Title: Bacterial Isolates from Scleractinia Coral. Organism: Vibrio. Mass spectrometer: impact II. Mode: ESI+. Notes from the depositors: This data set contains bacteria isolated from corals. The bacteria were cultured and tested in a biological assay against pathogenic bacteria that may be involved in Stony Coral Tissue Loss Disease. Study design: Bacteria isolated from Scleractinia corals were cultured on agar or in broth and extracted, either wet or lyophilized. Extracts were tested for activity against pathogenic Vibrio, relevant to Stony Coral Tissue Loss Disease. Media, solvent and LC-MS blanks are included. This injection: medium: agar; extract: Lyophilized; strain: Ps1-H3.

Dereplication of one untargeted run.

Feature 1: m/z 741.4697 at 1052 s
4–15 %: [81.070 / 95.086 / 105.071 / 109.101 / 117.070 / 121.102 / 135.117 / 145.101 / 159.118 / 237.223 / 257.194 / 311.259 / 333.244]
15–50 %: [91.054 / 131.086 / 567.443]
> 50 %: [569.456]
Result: Ion C40H70O10P+, likely [M+H]+ of C40H69O10P; structure open. Class: Glycerophospholipids. Confidence 0.99.
Peaks:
567.443 = C37H59O4+
333.244 = C21H33O3+
311.259 = C19H35O3+
145.101 = C11H13+
135.117 = C10H15+
131.086 = C10H11+
121.102 = C9H13+
117.070 = C9H9+
109.101 = C8H13+
105.071 = C8H9+
95.086 = C7H11+
91.054 = C7H7+
81.070 = C6H9+

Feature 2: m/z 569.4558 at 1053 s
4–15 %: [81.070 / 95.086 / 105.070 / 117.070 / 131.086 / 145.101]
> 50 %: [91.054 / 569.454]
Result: Formula only (level 4): ion C37H61O4+; adduct uncertain. May be an in-source fragment of 1.
Peaks:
569.454 = precursor
145.101 = C11H13+
131.086 = C10H11+
117.070 = C9H9+
105.070 = C8H9+
95.086 = C7H11+
91.054 = C7H7+
81.070 = C6H9+

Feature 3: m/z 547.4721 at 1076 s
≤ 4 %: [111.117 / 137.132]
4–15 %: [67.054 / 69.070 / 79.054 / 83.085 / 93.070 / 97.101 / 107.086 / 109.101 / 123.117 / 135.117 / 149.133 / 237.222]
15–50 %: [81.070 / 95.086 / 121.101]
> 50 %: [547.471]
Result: The ion is C35H63O4+. Class: Glycerolipids. Confidence 0.99.
Peaks:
547.471 = precursor
237.222 = C16H29O+
149.133 = C11H17+
137.132 = C10H17+
135.117 = C10H15+
123.117 = C9H15+
121.101 = C9H13+
111.117 = C8H15+
109.101 = C8H13+
107.086 = C8H11+
97.101 = C7H13+
95.086 = C7H11+
93.070 = C7H9+
83.085 = C6H11+
81.070 = C6H9+
79.054 = C6H7+
69.070 = C5H9+
67.054 = C5H7+

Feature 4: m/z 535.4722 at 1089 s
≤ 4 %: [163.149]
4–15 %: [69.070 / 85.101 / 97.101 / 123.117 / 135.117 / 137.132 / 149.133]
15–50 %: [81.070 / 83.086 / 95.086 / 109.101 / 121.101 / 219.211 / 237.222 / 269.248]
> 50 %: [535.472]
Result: The ion is C34H63O4+. Class: Glycerolipids. Confidence 0.91.
Peaks:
535.472 = precursor
269.248 = C17H33O2+
237.222 = C16H29O+
219.211 = C16H27+
163.149 = C12H19+
149.133 = C11H17+
137.132 = C10H17+
135.117 = C10H15+
123.117 = C9H15+
121.101 = C9H13+
109.101 = C8H13+
97.101 = C7H13+
95.086 = C7H11+
85.101 = C6H13+
83.086 = C6H11+
81.070 = C6H9+
69.070 = C5H9+

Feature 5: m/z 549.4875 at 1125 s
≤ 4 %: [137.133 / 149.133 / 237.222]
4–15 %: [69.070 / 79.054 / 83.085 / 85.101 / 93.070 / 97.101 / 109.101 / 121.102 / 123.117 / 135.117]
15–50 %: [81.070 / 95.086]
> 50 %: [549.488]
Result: The ion is C35H65O4+. Class: Glycerolipids. Confidence 1.00.
Peaks:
549.488 = precursor
237.222 = C16H29O+
149.133 = C11H17+
137.133 = C10H17+
135.117 = C10H15+
123.117 = C9H15+
121.102 = C9H13+
109.101 = C8H13+
97.101 = C7H13+
95.086 = C7H11+
93.070 = C7H9+
85.101 = C6H13+
83.085 = C6H11+
81.070 = C6H9+
79.054 = C6H7+
69.070 = C5H9+

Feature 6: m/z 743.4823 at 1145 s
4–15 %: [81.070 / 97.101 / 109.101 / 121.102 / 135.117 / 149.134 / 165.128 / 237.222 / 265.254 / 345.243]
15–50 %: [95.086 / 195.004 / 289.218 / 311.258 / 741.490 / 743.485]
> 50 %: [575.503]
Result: Ion C38H73NaO10P+, likely [M+Na]+ of C38H73O10P; structure open. Class: Glycerophospholipids. Confidence 0.93.
Peaks:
743.485 = precursor
345.243 = C22H33O3+
311.258 = C19H35O3+
237.222 = C16H29O+
195.004 = C3H9NaO6P+
135.117 = C10H15+
121.102 = C9H13+
109.101 = C8H13+
97.101 = C7H13+
95.086 = C7H11+
81.070 = C6H9+

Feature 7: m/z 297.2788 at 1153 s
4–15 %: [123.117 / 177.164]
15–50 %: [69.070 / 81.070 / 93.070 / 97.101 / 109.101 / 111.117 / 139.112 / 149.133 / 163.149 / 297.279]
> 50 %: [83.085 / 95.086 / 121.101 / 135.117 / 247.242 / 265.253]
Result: The ion is C19H37O2+. Class: Fatty Acyls. Confidence 1.00.
Peaks:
297.279 = precursor
265.253 = C18H33O+ (loss of CH4O)
247.242 = C18H31+ (loss of CH6O2)
163.149 = C12H19+
149.133 = C11H17+
139.112 = C9H15O+
135.117 = C10H15+
123.117 = C9H15+
121.101 = C9H13+
111.117 = C8H15+
109.101 = C8H13+
97.101 = C7H13+
95.086 = C7H11+
93.070 = C7H9+
83.085 = C6H11+
81.070 = C6H9+
69.070 = C5H9+

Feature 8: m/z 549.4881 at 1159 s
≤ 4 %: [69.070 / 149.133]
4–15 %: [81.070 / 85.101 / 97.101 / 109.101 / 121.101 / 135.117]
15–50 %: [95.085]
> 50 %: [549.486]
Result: Tentative composition C35H65O4+. Confidence 0.66.
Peaks:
549.486 = precursor
149.133 = C11H17+
135.117 = C10H15+
121.101 = C9H13+
109.101 = C8H13+
97.101 = C7H13+
95.085 = C7H11+
85.101 = C6H13+
81.070 = C6H9+
69.070 = C5H9+

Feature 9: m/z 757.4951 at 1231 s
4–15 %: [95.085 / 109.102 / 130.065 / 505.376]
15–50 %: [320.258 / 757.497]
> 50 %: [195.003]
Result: Ion C39H75NaO10P+, likely [M+Na]+ of C39H75O10P; structure open. Confidence 0.95.
Peaks:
757.497 = precursor
505.376 = C29H55NaO3P+
195.003 = C3H9NaO6P+
109.102 = C8H13+
95.085 = C7H11+

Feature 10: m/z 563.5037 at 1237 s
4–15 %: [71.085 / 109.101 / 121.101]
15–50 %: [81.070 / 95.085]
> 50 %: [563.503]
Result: The ion is C36H67O4+. Confidence 0.91.
Peaks:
563.503 = precursor
121.101 = C9H13+
109.101 = C8H13+
95.085 = C7H11+
81.070 = C6H9+
71.085 = C5H11+
